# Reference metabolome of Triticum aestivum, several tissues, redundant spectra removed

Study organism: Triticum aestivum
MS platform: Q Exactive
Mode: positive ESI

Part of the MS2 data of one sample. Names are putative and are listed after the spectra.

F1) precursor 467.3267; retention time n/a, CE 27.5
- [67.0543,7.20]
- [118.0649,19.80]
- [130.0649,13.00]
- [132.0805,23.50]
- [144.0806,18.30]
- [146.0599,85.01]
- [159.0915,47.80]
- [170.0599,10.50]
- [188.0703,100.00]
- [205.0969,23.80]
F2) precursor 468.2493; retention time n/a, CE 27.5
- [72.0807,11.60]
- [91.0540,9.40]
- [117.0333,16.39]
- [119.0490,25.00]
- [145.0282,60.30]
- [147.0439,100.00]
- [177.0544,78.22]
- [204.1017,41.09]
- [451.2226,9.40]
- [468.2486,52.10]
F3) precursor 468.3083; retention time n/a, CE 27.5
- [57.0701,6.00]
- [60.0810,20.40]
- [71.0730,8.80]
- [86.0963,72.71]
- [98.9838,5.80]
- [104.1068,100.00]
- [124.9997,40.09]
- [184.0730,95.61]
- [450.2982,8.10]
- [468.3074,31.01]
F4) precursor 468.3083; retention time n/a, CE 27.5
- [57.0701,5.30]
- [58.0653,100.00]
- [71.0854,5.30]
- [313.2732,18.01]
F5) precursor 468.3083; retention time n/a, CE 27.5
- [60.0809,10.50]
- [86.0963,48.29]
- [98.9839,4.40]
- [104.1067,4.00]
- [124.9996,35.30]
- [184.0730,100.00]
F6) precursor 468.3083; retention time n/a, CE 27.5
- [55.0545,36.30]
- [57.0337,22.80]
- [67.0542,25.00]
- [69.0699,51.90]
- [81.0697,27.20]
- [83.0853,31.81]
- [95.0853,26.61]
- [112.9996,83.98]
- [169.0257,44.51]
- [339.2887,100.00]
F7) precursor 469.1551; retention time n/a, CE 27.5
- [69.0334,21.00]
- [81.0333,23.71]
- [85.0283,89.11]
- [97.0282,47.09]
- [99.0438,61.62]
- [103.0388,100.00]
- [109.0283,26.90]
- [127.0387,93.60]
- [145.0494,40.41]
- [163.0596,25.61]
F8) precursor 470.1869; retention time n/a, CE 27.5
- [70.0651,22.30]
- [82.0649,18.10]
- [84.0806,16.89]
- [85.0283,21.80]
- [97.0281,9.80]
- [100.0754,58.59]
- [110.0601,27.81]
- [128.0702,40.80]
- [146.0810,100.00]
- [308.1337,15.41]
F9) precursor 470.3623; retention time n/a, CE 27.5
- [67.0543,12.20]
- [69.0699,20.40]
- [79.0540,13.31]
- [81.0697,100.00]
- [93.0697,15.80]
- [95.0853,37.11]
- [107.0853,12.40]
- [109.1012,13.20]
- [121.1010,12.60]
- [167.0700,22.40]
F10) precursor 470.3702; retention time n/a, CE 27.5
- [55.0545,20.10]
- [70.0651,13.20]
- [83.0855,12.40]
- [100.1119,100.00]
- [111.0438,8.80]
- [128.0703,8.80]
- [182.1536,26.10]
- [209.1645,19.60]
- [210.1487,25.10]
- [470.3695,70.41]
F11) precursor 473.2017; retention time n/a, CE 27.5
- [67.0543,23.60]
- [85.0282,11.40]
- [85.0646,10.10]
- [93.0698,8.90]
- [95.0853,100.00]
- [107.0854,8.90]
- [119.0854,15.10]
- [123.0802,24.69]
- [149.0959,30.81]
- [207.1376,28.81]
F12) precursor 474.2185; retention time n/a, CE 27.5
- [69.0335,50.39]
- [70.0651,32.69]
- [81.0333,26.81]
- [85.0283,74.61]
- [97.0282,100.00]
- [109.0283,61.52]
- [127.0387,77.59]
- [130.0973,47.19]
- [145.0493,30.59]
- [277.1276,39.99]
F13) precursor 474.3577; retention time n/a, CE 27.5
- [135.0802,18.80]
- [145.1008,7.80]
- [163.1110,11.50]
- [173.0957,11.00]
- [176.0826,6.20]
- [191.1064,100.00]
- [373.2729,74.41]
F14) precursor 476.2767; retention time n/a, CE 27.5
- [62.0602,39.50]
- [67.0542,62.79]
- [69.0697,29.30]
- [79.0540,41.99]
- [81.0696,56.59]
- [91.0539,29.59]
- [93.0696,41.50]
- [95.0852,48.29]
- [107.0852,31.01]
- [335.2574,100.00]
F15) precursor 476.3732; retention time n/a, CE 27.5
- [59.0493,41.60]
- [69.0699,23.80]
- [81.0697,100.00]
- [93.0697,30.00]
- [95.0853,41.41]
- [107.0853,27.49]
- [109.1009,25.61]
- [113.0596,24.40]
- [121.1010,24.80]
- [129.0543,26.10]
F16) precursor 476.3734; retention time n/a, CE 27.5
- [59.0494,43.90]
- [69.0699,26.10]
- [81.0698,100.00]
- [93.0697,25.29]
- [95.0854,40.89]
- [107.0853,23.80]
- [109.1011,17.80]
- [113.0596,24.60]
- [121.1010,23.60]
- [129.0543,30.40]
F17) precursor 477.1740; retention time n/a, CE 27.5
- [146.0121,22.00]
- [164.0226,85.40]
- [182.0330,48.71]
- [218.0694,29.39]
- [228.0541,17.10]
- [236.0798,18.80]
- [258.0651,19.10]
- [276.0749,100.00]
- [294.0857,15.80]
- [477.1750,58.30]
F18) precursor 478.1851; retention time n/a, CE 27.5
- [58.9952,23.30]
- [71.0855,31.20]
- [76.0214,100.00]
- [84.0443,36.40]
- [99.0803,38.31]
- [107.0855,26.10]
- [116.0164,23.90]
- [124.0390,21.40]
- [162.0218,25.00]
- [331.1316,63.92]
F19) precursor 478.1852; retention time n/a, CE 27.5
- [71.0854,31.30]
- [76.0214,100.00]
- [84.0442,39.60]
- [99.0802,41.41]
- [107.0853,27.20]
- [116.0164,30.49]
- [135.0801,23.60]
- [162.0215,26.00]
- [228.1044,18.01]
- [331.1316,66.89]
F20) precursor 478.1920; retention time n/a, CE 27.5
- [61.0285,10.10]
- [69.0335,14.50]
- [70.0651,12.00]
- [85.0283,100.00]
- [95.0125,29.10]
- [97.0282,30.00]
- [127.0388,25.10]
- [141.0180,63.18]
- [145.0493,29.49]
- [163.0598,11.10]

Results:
F1 (467.3267): C29H43N2O3+; most likely C29H42N2O3 as [M+H]+. No structure assigned. (p = 0.98).
Fragment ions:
- m/z 205.0969 C11H13N2O2+
- m/z 188.0703 C11H10NO2+
- m/z 170.0599 C11H8NO+
- m/z 159.0915 C10H11N2+
- m/z 146.0599 C9H8NO+
- m/z 144.0806 C10H10N+
- m/z 132.0805 C9H10N+
- m/z 130.0649 C9H8N+
- m/z 118.0649 C8H8N+
- m/z 67.0543 C5H7+
F2 (468.2493): Ion formula C26H34N3O5+; adduct and structure open. (p = 1.00).
Fragment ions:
- m/z 468.2486 precursor
- m/z 451.2226 C26H31N2O5+ loss of NH3
- m/z 204.1017 C12H14NO2+
- m/z 177.0544 C10H9O3+
- m/z 147.0439 C9H7O2+
- m/z 145.0282 C9H5O2+
- m/z 119.0490 C8H7O+
- m/z 117.0333 C8H5O+
- m/z 91.0540 C7H7+
- m/z 72.0807 C4H10N+
F3 (468.3083): Fragments are those of a lysophosphatidylcholine. Mass fits LPC 14:0, C22H46NO7P, as [M+H]+.
Fragment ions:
- m/z 468.3074 precursor
- m/z 450.2982 C22H45NO6P+ loss of H2O
- m/z 184.0730 C5H15NO4P+
- m/z 124.9997 C2H6O4P+
- m/z 104.1068 C5H14NO+
- m/z 98.9838 H4O4P+
- m/z 86.0963 C5H12N+
- m/z 60.0810 C3H10N+
- m/z 57.0701 C4H9+
F4 (468.3083): Ion formula C22H47NO7P+; adduct and structure open. Class: Glycerophospholipids. (p = 0.97).
Fragment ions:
- m/z 313.2732 C19H37O3+ loss of C3H10NO4P
- m/z 71.0854 C5H11+
- m/z 58.0653 C3H8N+
- m/z 57.0701 C4H9+
F5 (468.3083): Fragments are those of a lysophosphatidylcholine. Mass fits LPC 14:0, C22H46NO7P, as [M+H]+.
Fragment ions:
- m/z 184.0730 C5H15NO4P+
- m/z 124.9996 C2H6O4P+
- m/z 104.1067 C5H14NO+
- m/z 98.9839 H4O4P+
- m/z 86.0963 C5H12N+
- m/z 60.0809 C3H10N+
F6 (468.3083): Ion formula C22H47NO7P+; adduct and structure open. Class: Glycerophospholipids.
Fragment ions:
- m/z 339.2887 C21H39O3+ loss of CH8NO4P
- m/z 169.0257 C4H10O5P+
- m/z 112.9996 CH6O4P+
- m/z 95.0853 C7H11+
- m/z 83.0853 C6H11+
- m/z 81.0697 C6H9+
- m/z 69.0699 C5H9+
- m/z 67.0542 C5H7+
- m/z 57.0337 C3H5O+
- m/z 55.0545 C4H7+
F7 (469.1551): Precursor ion composition C18H29O14+; no structure assigned.
Fragment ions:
- m/z 163.0596 C6H11O5+
- m/z 145.0494 C6H9O4+
- m/z 127.0387 C6H7O3+
- m/z 109.0283 C6H5O2+
- m/z 103.0388 C4H7O3+
- m/z 99.0438 C5H7O2+
- m/z 97.0282 C5H5O2+
- m/z 85.0283 C4H5O2+
- m/z 81.0333 C5H5O+
- m/z 69.0334 C4H5O+
F8 (470.1869): Ion formula C18H32NO13+; adduct and structure open. (p = 0.92).
Fragment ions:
- m/z 308.1337 C12H22NO8+ loss of C6H10O5
- m/z 146.0810 C6H12NO3+
- m/z 128.0702 C6H10NO2+
- m/z 110.0601 C6H8NO+
- m/z 100.0754 C5H10NO+
- m/z 97.0281 C5H5O2+
- m/z 85.0283 C4H5O2+
- m/z 84.0806 C5H10N+
- m/z 82.0649 C5H8N+
- m/z 70.0651 C4H8N+
F9 (470.3623): Ion formula C30H48NO3+; adduct and structure open. Class: Prenol lipids.
Fragment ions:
- m/z 167.0700 C9H11O3+
- m/z 121.1010 C9H13+
- m/z 109.1012 C8H13+
- m/z 107.0853 C8H11+
- m/z 95.0853 C7H11+
- m/z 93.0697 C7H9+
- m/z 81.0697 C6H9+
- m/z 79.0540 C6H7+
- m/z 69.0699 C5H9+
- m/z 67.0543 C5H7+
F10 (470.3702): C24H48N5O4+; most likely C24H47N5O4 as [M+H]+. No structure assigned. (p = 0.75).
Fragment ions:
- m/z 470.3695 precursor
- m/z 210.1487 C12H20NO2+
- m/z 209.1645 C12H21N2O+
- m/z 182.1536 C11H20NO+
- m/z 128.0703 C6H10NO2+
- m/z 111.0438 C6H7O2+
- m/z 100.1119 C6H14N+
- m/z 83.0855 C6H11+
- m/z 70.0651 C4H8N+
- m/z 55.0545 C4H7+
F11 (473.2017): Ion formula C22H33O11+; adduct and structure open. (p = 0.98).
Fragment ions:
- m/z 207.1376 C13H19O2+
- m/z 149.0959 C10H13O+
- m/z 123.0802 C8H11O+
- m/z 119.0854 C9H11+
- m/z 107.0854 C8H11+
- m/z 95.0853 C7H11+
- m/z 93.0698 C7H9+
- m/z 85.0646 C5H9O+
- m/z 85.0282 C4H5O2+
- m/z 67.0543 C5H7+
F12 (474.2185): Ion formula C18H36NO13+; adduct and structure open. Class: Fatty Acyls. (p = 0.99).
Fragment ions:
- m/z 277.1276 C12H21O7+ loss of C6H15NO6
- m/z 145.0493 C6H9O4+
- m/z 127.0387 C6H7O3+
- m/z 109.0283 C6H5O2+
- m/z 97.0282 C5H5O2+
- m/z 85.0283 C4H5O2+
- m/z 81.0333 C5H5O+
- m/z 69.0335 C4H5O+
F13 (474.3577): Ion formula C29H48NO4+; adduct and structure open. (p = 0.92).
Fragment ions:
- m/z 373.2729 C24H37O3+ loss of C5H11NO
- m/z 191.1064 C12H15O2+
- m/z 173.0957 C12H13O+
- m/z 163.1110 C11H15O+
- m/z 145.1008 C11H13+
- m/z 135.0802 C9H11O+
F14 (476.2767): Fragments are those of a lysophosphatidylethanolamine. Mass fits LPE 18:3, C23H42NO7P, as [M+H]+.
Fragment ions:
- m/z 335.2574 C21H35O3+ loss of C2H8NO4P
- m/z 107.0852 C8H11+
- m/z 95.0852 C7H11+
- m/z 93.0696 C7H9+
- m/z 91.0539 C7H7+
- m/z 81.0696 C6H9+
- m/z 79.0540 C6H7+
- m/z 69.0697 C5H9+
- m/z 67.0542 C5H7+
- m/z 62.0602 C2H8NO+
F15 (476.3732): Ion formula C29H50NO4+; adduct and structure open. Class: Prenol lipids.
Fragment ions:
- m/z 129.0543 C6H9O3+
- m/z 121.1010 C9H13+
- m/z 113.0596 C6H9O2+
- m/z 109.1009 C8H13+
- m/z 107.0853 C8H11+
- m/z 95.0853 C7H11+
- m/z 93.0697 C7H9+
- m/z 81.0697 C6H9+
- m/z 69.0699 C5H9+
- m/z 59.0493 C3H7O+
F16 (476.3734): Ion formula C29H50NO4+; adduct and structure open. Class: Prenol lipids. (p = 0.99).
Fragment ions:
- m/z 129.0543 C6H9O3+
- m/z 121.1010 C9H13+
- m/z 113.0596 C6H9O2+
- m/z 109.1011 C8H13+
- m/z 107.0853 C8H11+
- m/z 95.0854 C7H11+
- m/z 93.0697 C7H9+
- m/z 81.0698 C6H9+
- m/z 69.0699 C5H9+
- m/z 59.0494 C3H7O+
F17 (477.1740): Unassigned.
F18 (478.1851): C19H32N3O9S+; most likely C19H31N3O9S as [M+H]+. No structure assigned.
Fragment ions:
- m/z 331.1316 C14H23N2O5S+ loss of C5H9NO4
- m/z 162.0218 C5H8NO3S+
- m/z 124.0390 C6H6NO2+
- m/z 116.0164 C4H6NOS+
- m/z 107.0855 C8H11+
- m/z 99.0803 C6H11O+
- m/z 84.0443 C4H6NO+
- m/z 76.0214 C2H6NS+
- m/z 71.0855 C5H11+
- m/z 58.9952 C2H3S+
Ranked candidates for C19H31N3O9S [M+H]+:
- 0.05 CCCCCC(=O)C(CC(=O)O)SCC(NC(=O)CCC(N)C(=O)O)C(=O)NCC(=O)O (in silico)
- 0.04 NC(CCC(=O)NC(CSC1CC(=O)OC1CCCCCO)C(=O)NCC(=O)O)C(=O)O (in silico)
- 0.03 CCCCCC(=O)CC(SCC(NC(=O)CCC(N)C(=O)O)C(=O)NCC(=O)O)C(=O)O (in silico)
- 0.88 other
F19 (478.1852): C19H32N3O9S+; most likely C19H31N3O9S as [M+H]+. No structure assigned. Class: Carboxylic acids and derivatives.
Fragment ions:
- m/z 331.1316 C14H23N2O5S+ loss of C5H9NO4
- m/z 228.1044 C11H18NO2S+
- m/z 162.0215 C5H8NO3S+
- m/z 135.0801 C9H11O+
- m/z 116.0164 C4H6NOS+
- m/z 107.0853 C8H11+
- m/z 99.0802 C6H11O+
- m/z 84.0442 C4H6NO+
- m/z 76.0214 C2H6NS+
- m/z 71.0854 C5H11+
Ranked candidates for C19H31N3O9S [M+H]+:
- 0.05 CCCCCC(=O)C(CC(=O)O)SCC(NC(=O)CCC(N)C(=O)O)C(=O)NCC(=O)O (in silico)
- 0.04 NC(CCC(=O)NC(CSC1CC(=O)OC1CCCCCO)C(=O)NCC(=O)O)C(=O)O (in silico)
- 0.03 CCCCCC(=O)CC(SCC(NC(=O)CCC(N)C(=O)O)C(=O)NCC(=O)O)C(=O)O (in silico)
- 0.88 other
F20 (478.1920): Ion formula C20H32NO12+; adduct and structure open. Class: Organooxygen compounds.
Fragment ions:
- m/z 163.0598 C6H11O5+
- m/z 145.0493 C6H9O4+
- m/z 141.0180 C6H5O4+
- m/z 127.0388 C6H7O3+
- m/z 97.0282 C5H5O2+
- m/z 95.0125 C5H3O2+
- m/z 85.0283 C4H5O2+
- m/z 69.0335 C4H5O+
- m/z 61.0285 C2H5O2+
